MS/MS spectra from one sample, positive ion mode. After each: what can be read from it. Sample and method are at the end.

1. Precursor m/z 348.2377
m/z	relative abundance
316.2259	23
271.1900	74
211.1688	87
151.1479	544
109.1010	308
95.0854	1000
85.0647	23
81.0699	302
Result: Fragment formulas: 151.1479 C11H19+, 109.1010 C8H13+, 95.0854 C7H11+. The ion is C17H34NO6+. Estimated probability 1.00. Observed at 10.0 min.

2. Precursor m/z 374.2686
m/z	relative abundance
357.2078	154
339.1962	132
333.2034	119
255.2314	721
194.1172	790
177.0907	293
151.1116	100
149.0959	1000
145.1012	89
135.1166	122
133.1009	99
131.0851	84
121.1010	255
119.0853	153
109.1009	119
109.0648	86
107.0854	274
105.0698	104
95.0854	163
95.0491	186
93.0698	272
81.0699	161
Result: The ion is C23H36NO3+. Estimated probability 0.99. Observed at 10.1 min.

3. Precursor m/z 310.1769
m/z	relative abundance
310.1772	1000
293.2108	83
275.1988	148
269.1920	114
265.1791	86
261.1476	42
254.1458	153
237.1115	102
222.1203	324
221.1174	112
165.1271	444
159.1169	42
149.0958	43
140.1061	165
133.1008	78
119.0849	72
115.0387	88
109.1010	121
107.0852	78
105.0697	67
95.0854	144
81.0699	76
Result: The ion is C18H25NNaO2+. This ion alone may not settle the call. Estimated probability 0.90. Observed at 10.1 min.

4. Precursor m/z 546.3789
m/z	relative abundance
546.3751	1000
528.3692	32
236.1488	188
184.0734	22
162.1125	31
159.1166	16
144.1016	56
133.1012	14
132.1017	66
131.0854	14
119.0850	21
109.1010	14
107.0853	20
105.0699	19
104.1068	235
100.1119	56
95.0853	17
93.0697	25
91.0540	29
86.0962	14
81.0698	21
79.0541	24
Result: lyso-DGTS or lyso-DGTA betaine lipid; LDGTS 22:6; C32H51NO6; [M+H]+. Double-bond position and branching are not determined. Observed at 10.2 min.

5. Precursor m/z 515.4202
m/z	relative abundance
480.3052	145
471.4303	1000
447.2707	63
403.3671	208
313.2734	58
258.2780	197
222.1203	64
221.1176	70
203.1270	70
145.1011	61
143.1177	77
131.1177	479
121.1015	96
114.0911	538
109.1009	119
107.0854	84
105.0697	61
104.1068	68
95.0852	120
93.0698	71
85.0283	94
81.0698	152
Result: Likely formula C32H54N2O3 ([M+H]+, ion C32H55N2O3+). Estimated probability 0.90. Observed at 10.2 min.
